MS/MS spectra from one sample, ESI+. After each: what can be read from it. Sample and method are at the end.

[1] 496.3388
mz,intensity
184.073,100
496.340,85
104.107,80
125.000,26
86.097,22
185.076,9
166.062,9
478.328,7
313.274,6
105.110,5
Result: lysophosphatidylcholine; LPC 16:0; C24H50NO7P; [M+H]+. Observed at 9.9 min.
Assigned peaks: 86.097: C5H12N+ | 104.107: C5H14NO+ | 125.000: C2H6O4P+ | 166.062: C5H13NO3P+ | 184.073: C5H15NO4P+ | 313.274: C19H37O3+ | 478.328: C24H49NO6P+ | 496.340: C24H51NO7P+ precursor

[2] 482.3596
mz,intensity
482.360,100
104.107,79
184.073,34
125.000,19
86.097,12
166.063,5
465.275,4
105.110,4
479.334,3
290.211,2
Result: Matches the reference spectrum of LPC O-16:0: C24H52NO6P, ion [M+H]+. Observed at 10.3 min.
Assigned peaks: 86.097: C5H12N+ | 104.107: C5H14NO+ | 125.000: C2H6O4P+ | 166.063: C5H13NO3P+ | 184.073: C5H15NO4P+ | 482.360: C24H53NO6P+ precursor

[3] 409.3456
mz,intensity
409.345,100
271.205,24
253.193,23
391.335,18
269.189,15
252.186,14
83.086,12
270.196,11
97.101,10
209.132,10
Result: The ion is C29H45O+. Likely class: Steroids and steroid derivatives. Observed at 10.6 min.
Assigned peaks: 83.086: C6H11+ | 97.101: C7H13+ | 209.132: C16H17+ | 252.186: C19H24+• | 253.193: C19H25+ | 269.189: C19H25O+ | 270.196: C19H26O+• | 271.205: C19H27O+ | 391.335: C29H43+ | 409.345: C29H45O+ precursor

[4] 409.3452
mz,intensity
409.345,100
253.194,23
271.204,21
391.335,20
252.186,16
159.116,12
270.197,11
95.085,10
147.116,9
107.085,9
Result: The ion is C29H45O+. Observed at 11.5 min.
Assigned peaks: 95.085: C7H11+ | 107.085: C8H11+ | 147.116: C11H15+ | 159.116: C12H15+ | 252.186: C19H24+• | 253.194: C19H25+ | 270.197: C19H26O+• | 271.204: C19H27O+ | 391.335: C29H43+ | 409.345: C29H45O+ precursor

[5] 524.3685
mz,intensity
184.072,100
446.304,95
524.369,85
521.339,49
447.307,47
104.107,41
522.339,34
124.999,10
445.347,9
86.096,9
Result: LPC 18:0, C26H54NO7P, [M+H]+; lysophosphatidylcholine by its class-specific fragments. Observed at 11.5 min.
Assigned peaks: 86.096: C5H12N+ | 104.107: C5H14NO+ | 124.999: C2H6O4P+ | 184.072: C5H15NO4P+ | 446.304: C23H45NO5P+ | 524.369: C26H55NO7P+ precursor

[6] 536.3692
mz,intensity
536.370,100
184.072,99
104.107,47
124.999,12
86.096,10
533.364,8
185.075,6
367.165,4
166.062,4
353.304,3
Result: [M+H]+ of LPC 19:1, C27H54NO7P (rule-based lipid annotation). Observed at 11.6 min.
Assigned peaks: 86.096: C5H12N+ | 104.107: C5H14NO+ | 124.999: C2H6O4P+ | 184.072: C5H15NO4P+ | 536.370: C27H55NO7P+ precursor

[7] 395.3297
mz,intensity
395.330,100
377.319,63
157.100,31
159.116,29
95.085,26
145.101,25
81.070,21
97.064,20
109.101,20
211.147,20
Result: The ion is C28H43O+. Observed at 12.1 min.
Assigned peaks: 81.070: C6H9+ | 95.085: C7H11+ | 97.064: C6H9O+ | 109.101: C8H13+ | 145.101: C11H13+ | 157.100: C12H13+ | 159.116: C12H15+ | 211.147: C16H19+ | 377.319: C28H41+ | 395.330: C28H43O+ precursor

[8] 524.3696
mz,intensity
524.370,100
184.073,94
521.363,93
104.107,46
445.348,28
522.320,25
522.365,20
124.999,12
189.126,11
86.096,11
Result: Lipid: LPC 18:0 (C26H54NO7P, [M+H]+). Observed at 12.1 min.
Assigned peaks: 86.096: C5H12N+ | 104.107: C5H14NO+ | 124.999: C2H6O4P+ | 184.073: C5H15NO4P+ | 189.126: C13H17O+

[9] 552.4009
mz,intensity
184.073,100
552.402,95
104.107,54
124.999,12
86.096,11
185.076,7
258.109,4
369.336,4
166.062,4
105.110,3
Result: Level 3: LPC 20:0 | C28H58NO7P | [M+H]+. Observed at 12.4 min.
Assigned peaks: 86.096: C5H12N+ | 104.107: C5H14NO+ | 124.999: C2H6O4P+ | 184.073: C5H15NO4P+ | 552.402: C28H59NO7P+ precursor

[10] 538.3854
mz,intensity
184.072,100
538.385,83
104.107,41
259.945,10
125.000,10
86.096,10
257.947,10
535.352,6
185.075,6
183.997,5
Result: LPC 19:0, C27H56NO7P, [M+H]+; lysophosphatidylcholine by its class-specific fragments. Observed at 12.4 min.
Assigned peaks: 86.096: C5H12N+ | 104.107: C5H14NO+ | 125.000: C2H6O4P+ | 184.072: C5H15NO4P+ | 538.385: C27H57NO7P+ precursor

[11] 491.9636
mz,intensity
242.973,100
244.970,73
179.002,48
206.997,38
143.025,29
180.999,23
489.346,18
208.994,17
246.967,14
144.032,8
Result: No annotation. Observed at 12.8 min.

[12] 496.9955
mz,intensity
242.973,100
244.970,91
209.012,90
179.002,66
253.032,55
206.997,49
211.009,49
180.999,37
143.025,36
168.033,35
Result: Unknown. Observed at 12.9 min.

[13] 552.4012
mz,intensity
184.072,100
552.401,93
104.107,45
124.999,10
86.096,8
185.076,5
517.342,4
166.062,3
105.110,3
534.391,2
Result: LPC 20:0, C28H58NO7P, [M+H]+; lysophosphatidylcholine by its class-specific fragments. The spectrum gives chain length, not branching or attachment site. Observed at 13.3 min.
Assigned peaks: 86.096: C5H12N+ | 104.107: C5H14NO+ | 124.999: C2H6O4P+ | 184.072: C5H15NO4P+ | 552.401: C28H59NO7P+ precursor

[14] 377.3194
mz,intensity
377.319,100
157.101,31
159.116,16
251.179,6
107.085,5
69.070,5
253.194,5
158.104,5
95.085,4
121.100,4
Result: The ion is C28H41+. Observed at 13.5 min.
Assigned peaks: 69.070: C5H9+ | 95.085: C7H11+ | 107.085: C8H11+ | 157.101: C12H13+ | 159.116: C12H15+ | 251.179: C19H23+ | 253.194: C19H25+ | 377.319: C28H41+ precursor
Ranked candidates: CC(C)C(C)C=CC(C)C1CCC2C3=C(CCC21C)C1(C)CCC(O)CC1(O)C=C3 as [M+H-2H2O]+ (in silico): 0.09 | Cc1c2c(cc3c1CCC1(C)C3CCC1C(C)C=CC(C)C(C)C)CCC=C2 as [M+H]+: 0.04 | CC(C)C(C)C=CC(C)C1CCC2C3=CC=C4CC(O)CC(O)C4(C)C3CCC21C as [M+H-2H2O]+: 0.03 | none of these: 0.84

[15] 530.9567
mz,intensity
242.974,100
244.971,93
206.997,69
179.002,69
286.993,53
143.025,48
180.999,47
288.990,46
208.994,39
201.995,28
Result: Not annotated. Observed at 13.8 min.

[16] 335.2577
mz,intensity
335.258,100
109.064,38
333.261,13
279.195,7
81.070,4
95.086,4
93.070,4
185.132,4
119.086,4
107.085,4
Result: The ion is C21H35O3+. Observed at 14.2 min.
Assigned peaks: 81.070: C6H9+ | 93.070: C7H9+ | 95.086: C7H11+ | 107.085: C8H11+ | 109.064: C7H9O+ | 119.086: C9H11+ | 279.195: C17H27O3+ | 335.258: C21H35O3+ precursor

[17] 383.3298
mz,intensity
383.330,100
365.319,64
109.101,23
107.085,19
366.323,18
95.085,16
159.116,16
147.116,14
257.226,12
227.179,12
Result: The ion is C27H43O+. Observed at 14.3 min.
Assigned peaks: 95.085: C7H11+ | 107.085: C8H11+ | 109.101: C8H13+ | 147.116: C11H15+ | 159.116: C12H15+ | 227.179: C17H23+ | 257.226: C19H29+ | 365.319: C27H41+ | 383.330: C27H43O+ precursor

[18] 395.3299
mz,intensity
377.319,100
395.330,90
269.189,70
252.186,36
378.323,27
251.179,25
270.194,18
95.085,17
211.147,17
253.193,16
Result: The ion is C28H43O+. Observed at 14.5 min.
Assigned peaks: 95.085: C7H11+ | 211.147: C16H19+ | 251.179: C19H23+ | 252.186: C19H24+• | 269.189: C19H25O+ | 377.319: C28H41+ | 395.330: C28H43O+ precursor

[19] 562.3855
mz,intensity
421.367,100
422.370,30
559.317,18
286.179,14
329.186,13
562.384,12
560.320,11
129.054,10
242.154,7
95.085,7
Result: LPE 24:2, C29H56NO7P, [M+H]+; lysophosphatidylethanolamine by its class-specific fragments. Observed at 14.6 min.
Assigned peaks: 95.085: C7H11+ | 129.054: C6H9O3+ | 242.154: C16H20NO+ | 286.179: C18H24NO2+ | 329.186: C17H30O4P+ | 421.367: C27H49O3+ | 562.384: C29H57NO7P+ precursor

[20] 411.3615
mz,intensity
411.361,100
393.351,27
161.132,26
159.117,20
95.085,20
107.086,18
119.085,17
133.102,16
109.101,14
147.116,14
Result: Ion C29H47O+, likely [M+H]+ of C29H46O; structure open. Likely class: Steroids and steroid derivatives. Observed at 15.3 min.
Assigned peaks: 95.085: C7H11+ | 107.086: C8H11+ | 109.101: C8H13+ | 119.085: C9H11+ | 133.102: C10H13+ | 147.116: C11H15+ | 159.117: C12H15+ | 161.132: C12H17+ | 393.351: C29H45+ | 411.361: C29H47O+ precursor

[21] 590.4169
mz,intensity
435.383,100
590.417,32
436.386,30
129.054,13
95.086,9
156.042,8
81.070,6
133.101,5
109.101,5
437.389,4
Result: The ion is C31H61NO7P+. Likely class: Glycerophospholipids. Observed at 15.4 min.
Assigned peaks: 81.070: C6H9+ | 95.086: C7H11+ | 109.101: C8H13+ | 129.054: C6H9O3+ | 133.101: C10H13+ | 156.042: C3H11NO4P+ | 435.383: C28H51O3+ | 590.417: C31H61NO7P+ precursor

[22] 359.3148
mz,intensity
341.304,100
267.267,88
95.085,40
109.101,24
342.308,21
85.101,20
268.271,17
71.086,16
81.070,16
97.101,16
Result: C21H42O4, [M+H]+: MG 18:0 or an isomer (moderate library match). Observed at 15.6 min.
Assigned peaks: 71.086: C5H11+ | 81.070: C6H9+ | 85.101: C6H13+ | 95.085: C7H11+ | 97.101: C7H13+ | 109.101: C8H13+ | 267.267: C18H35O+ | 341.304: C21H41O3+

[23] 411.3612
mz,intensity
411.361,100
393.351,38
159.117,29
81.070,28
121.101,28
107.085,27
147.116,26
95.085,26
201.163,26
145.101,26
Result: The ion is C29H47O+. Observed at 15.8 min.
Assigned peaks: 81.070: C6H9+ | 95.085: C7H11+ | 107.085: C8H11+ | 145.101: C11H13+ | 147.116: C11H15+ | 159.117: C12H15+ | 201.163: C15H21+ | 393.351: C29H45+ | 411.361: C29H47O+ precursor

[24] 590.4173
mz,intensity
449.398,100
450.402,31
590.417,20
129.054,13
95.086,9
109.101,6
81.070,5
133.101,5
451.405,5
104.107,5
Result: The ion is C31H61NO7P+. Observed at 16.0 min.
Assigned peaks: 81.070: C6H9+ | 95.086: C7H11+ | 104.107: C5H14NO+ | 109.101: C8H13+ | 129.054: C6H9O3+ | 133.101: C10H13+ | 449.398: C29H53O3+ | 590.417: C31H61NO7P+ precursor

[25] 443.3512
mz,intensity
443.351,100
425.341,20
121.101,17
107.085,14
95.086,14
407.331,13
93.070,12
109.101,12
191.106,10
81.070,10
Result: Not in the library, but it fragments like Ergosterol peroxide (CC(C)C(C)C=CC(C)C1CCC2C1(C)CCC1C23C=CC2(CC(O)CCC12C)OO3) offset by +14.0157 = +CH2. That gives C29H46O3 ([M+H]+). The formula is firmer than the structure. Observed at 16.2 min.
Assigned peaks: 81.070: C6H9+ | 93.070: C7H9+ | 95.086: C7H11+ | 107.085: C8H11+ | 109.101: C8H13+ | 191.106: C12H15O2+ | 407.331: C29H43O+ | 425.341: C29H45O2+ | 443.351: C29H47O3+ precursor

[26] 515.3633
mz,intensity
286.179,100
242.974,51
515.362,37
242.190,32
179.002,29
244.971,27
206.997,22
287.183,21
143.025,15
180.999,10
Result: Unknown. Observed at 16.6 min.

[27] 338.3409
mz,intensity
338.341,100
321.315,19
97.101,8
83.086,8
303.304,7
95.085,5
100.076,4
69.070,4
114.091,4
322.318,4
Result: The ion is C22H44NO+. Likely class: Fatty Acyls. Observed at 16.8 min.
Assigned peaks: 69.070: C5H9+ | 83.086: C6H11+ | 95.085: C7H11+ | 97.101: C7H13+ | 100.076: C5H10NO+ | 114.091: C6H12NO+ | 303.304: C22H39+ | 321.315: C22H41O+ | 338.341: C22H44NO+ precursor

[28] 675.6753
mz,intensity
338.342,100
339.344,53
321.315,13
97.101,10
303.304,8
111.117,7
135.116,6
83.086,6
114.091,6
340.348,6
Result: The ion is C44H87N2O2+. Observed at 16.8 min.
Assigned peaks: 83.086: C6H11+ | 97.101: C7H13+ | 111.117: C8H15+ | 114.091: C6H12NO+ | 303.304: C22H39+ | 321.315: C22H41O+ | 338.342: C22H44NO+

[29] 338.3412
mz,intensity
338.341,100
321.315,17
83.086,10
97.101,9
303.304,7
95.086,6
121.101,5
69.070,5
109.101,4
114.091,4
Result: Ion C22H44NO+, likely [M+H]+ of C22H43NO; structure open. Observed at 17.4 min.
Assigned peaks: 69.070: C5H9+ | 83.086: C6H11+ | 95.086: C7H11+ | 97.101: C7H13+ | 109.101: C8H13+ | 114.091: C6H12NO+ | 303.304: C22H39+ | 321.315: C22H41O+ | 338.341: C22H44NO+ precursor

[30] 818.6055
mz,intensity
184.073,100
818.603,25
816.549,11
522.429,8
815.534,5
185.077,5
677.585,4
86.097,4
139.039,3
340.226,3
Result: [M+H]+ of PC O-40:7, C48H84NO7P (rule-based lipid annotation). Observed at 17.4 min.
Assigned peaks: 184.073: C5H15NO4P+ | 818.603: C48H85NO7P+ precursor

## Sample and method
Source: Dysidea (sponge)
Study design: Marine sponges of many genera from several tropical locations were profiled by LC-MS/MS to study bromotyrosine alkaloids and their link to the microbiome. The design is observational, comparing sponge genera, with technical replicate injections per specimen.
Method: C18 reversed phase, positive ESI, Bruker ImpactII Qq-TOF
Setting: Solomon Islands
Extract: dichloromethane-methanol (1:1)
Material: frozen sponge tissue
Project: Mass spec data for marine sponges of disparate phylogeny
Keywords: Marine sponge, Natural products
